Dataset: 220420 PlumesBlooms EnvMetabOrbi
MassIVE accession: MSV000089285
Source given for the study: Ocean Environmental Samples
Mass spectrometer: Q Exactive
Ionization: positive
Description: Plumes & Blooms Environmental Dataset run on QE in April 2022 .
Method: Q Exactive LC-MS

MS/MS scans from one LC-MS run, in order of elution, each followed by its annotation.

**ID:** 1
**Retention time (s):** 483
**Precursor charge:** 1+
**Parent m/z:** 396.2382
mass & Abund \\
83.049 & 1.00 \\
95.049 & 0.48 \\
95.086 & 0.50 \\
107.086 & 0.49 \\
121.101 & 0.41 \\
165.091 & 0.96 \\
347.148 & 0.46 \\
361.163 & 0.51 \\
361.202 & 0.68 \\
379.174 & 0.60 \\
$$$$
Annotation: C21H34NO6+; most likely C21H30O6 as [M+NH4]+. No structure assigned. Estimated probability 0.92.
Annotated peaks: m/z 83.049 C5H7O+; m/z 95.049 C6H7O+; m/z 95.086 C7H11+; m/z 107.086 C8H11+; m/z 121.101 C9H13+; m/z 165.091 C10H13O2+; m/z 361.202 C21H29O5+

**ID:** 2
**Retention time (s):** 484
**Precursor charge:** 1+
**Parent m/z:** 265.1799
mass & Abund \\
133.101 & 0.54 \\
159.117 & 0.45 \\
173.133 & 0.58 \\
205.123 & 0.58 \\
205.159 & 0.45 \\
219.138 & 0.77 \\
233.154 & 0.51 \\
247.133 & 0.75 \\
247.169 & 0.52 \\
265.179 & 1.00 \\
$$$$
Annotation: Ion formula C16H25O3+; adduct and structure open. Estimated probability 1.00.
Annotated peaks: m/z 133.101 C10H13+; m/z 159.117 C12H15+; m/z 173.133 C13H17+; m/z 205.123 C13H17O2+; m/z 205.159 C14H21O+; m/z 219.138 C14H19O2+; m/z 233.154 C15H21O2+; m/z 247.169 C16H23O2+; m/z 265.179 precursor

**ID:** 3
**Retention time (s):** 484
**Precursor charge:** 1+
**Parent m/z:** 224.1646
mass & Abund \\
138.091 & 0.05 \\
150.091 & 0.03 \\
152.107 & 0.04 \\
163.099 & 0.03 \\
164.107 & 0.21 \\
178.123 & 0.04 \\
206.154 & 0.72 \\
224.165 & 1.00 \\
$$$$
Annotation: C13H22NO2+; most likely C13H21NO2 as [M+H]+. No structure assigned. Estimated probability 0.85.
Annotated peaks: m/z 138.091 C8H12NO+; m/z 152.107 C9H14NO+; m/z 164.107 C10H14NO+; m/z 178.123 C11H16NO+; m/z 206.154 C13H20NO+; m/z 224.165 precursor

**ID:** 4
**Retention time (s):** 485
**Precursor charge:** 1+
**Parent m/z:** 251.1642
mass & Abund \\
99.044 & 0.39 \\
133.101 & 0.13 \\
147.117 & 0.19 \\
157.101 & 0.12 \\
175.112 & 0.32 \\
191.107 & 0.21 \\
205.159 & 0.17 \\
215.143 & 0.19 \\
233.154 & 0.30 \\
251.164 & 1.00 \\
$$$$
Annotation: Ion formula C15H23O3+; adduct and structure open. Estimated probability 1.00.
Annotated peaks: m/z 99.044 C5H7O2+; m/z 133.101 C10H13+; m/z 147.117 C11H15+; m/z 157.101 C12H13+; m/z 175.112 C12H15O+; m/z 191.107 C12H15O2+; m/z 205.159 C14H21O+; m/z 215.143 C15H19O+; m/z 233.154 C15H21O2+; m/z 251.164 precursor

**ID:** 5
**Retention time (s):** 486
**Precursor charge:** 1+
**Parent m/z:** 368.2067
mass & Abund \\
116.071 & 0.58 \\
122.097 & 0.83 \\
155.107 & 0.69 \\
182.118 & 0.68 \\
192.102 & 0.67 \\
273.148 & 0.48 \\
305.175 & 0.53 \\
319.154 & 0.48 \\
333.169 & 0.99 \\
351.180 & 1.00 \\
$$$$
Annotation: Ion formula C19H30NO6+; adduct and structure open. Estimated probability 0.99.
Annotated peaks: m/z 155.107 C9H15O2+; m/z 182.118 C10H16NO2+; m/z 192.102 C11H14NO2+; m/z 273.148 C17H21O3+; m/z 305.175 C18H25O4+; m/z 319.154 C18H23O5+; m/z 333.169 C19H25O5+; m/z 351.180 C19H27O6+

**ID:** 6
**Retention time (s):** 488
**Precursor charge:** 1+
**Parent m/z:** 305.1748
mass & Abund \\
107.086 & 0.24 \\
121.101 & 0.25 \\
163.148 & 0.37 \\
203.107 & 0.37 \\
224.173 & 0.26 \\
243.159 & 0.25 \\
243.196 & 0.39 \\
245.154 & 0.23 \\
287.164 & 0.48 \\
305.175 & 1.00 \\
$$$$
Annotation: Ion formula C18H25O4+; adduct and structure open. Estimated probability 1.00.
Annotated peaks: m/z 107.086 C8H11+; m/z 121.101 C9H13+; m/z 163.148 C12H19+; m/z 203.107 C13H15O2+; m/z 245.154 C16H21O2+; m/z 287.164 C18H23O3+; m/z 305.175 precursor

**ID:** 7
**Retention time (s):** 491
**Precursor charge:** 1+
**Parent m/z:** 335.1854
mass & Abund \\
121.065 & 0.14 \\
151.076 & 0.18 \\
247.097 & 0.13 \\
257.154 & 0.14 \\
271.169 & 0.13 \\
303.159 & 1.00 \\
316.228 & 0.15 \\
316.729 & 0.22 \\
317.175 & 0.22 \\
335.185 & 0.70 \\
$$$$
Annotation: Ion formula C19H27O5+; adduct and structure open. Estimated probability 1.00.
Annotated peaks: m/z 121.065 C8H9O+; m/z 151.076 C9H11O2+; m/z 247.097 C14H15O4+; m/z 257.154 C17H21O2+; m/z 271.169 C18H23O2+; m/z 303.159 C18H23O4+; m/z 317.175 C19H25O4+; m/z 335.185 precursor

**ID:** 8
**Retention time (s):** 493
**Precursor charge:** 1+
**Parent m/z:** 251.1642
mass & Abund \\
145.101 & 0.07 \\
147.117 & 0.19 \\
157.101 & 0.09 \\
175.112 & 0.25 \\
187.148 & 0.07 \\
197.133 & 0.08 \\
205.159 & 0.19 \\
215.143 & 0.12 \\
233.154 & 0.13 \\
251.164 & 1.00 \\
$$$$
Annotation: Ion formula C15H23O3+; adduct and structure open. Estimated probability 1.00.
Annotated peaks: m/z 145.101 C11H13+; m/z 147.117 C11H15+; m/z 157.101 C12H13+; m/z 175.112 C12H15O+; m/z 187.148 C14H19+; m/z 197.133 C15H17+; m/z 205.159 C14H21O+; m/z 215.143 C15H19O+; m/z 233.154 C15H21O2+; m/z 251.164 precursor

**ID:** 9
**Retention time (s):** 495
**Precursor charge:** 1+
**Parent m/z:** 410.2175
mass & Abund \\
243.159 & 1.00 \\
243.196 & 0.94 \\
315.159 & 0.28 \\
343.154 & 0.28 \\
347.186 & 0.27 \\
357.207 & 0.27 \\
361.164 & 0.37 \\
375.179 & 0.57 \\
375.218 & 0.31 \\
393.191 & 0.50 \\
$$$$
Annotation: C21H32NO7+; most likely C21H28O7 as [M+NH4]+. No structure assigned. Estimated probability 0.97.
Annotated peaks: m/z 243.159 C13H23O4+; m/z 243.196 C14H27O3+; m/z 315.159 C19H23O4+; m/z 343.154 C20H23O5+; m/z 347.186 C20H27O5+; m/z 361.164 C20H25O6+; m/z 393.191 C21H29O7+

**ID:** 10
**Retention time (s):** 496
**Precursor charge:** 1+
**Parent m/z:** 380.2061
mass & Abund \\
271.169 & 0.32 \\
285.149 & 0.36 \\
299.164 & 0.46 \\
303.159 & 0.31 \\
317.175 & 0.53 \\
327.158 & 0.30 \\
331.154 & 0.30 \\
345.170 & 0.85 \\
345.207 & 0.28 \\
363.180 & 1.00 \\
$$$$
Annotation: C20H30NO6+; most likely C20H26O6 as [M+NH4]+. No structure assigned. Estimated probability 0.95.
Annotated peaks: m/z 271.169 C18H23O2+; m/z 285.149 C18H21O3+; m/z 299.164 C19H23O3+; m/z 303.159 C18H23O4+; m/z 317.175 C19H25O4+; m/z 327.158 C20H23O4+; m/z 331.154 C19H23O5+; m/z 345.170 C20H25O5+; m/z 363.180 C20H27O6+

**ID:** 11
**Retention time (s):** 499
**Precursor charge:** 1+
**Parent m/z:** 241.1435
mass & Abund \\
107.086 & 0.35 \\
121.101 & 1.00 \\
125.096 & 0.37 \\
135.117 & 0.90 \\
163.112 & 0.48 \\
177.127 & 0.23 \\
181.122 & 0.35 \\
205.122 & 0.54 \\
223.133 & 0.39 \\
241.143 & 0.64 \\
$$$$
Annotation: C13H21O4+; most likely C13H20O4 as [M+H]+. No structure assigned. Estimated probability 0.96.
Annotated peaks: m/z 107.086 C8H11+; m/z 121.101 C9H13+; m/z 125.096 C8H13O+; m/z 135.117 C10H15+; m/z 163.112 C11H15O+; m/z 177.127 C12H17O+; m/z 181.122 C11H17O2+; m/z 205.122 C13H17O2+; m/z 223.133 C13H19O3+; m/z 241.143 precursor

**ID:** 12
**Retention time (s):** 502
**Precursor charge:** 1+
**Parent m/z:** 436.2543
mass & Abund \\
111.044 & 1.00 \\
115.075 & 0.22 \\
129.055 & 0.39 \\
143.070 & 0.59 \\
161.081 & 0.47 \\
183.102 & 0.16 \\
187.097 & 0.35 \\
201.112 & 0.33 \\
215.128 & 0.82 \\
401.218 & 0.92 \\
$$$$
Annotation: C20H38NO9+; most likely C20H34O9 as [M+NH4]+. No structure assigned. Estimated probability 1.00.
Annotated peaks: m/z 111.044 C6H7O2+; m/z 115.075 C6H11O2+; m/z 129.055 C6H9O3+; m/z 143.070 C7H11O3+; m/z 161.081 C7H13O4+; m/z 183.102 C10H15O3+; m/z 187.097 C9H15O4+; m/z 201.112 C10H17O4+; m/z 215.128 C11H19O4+; m/z 401.218 C20H33O8+
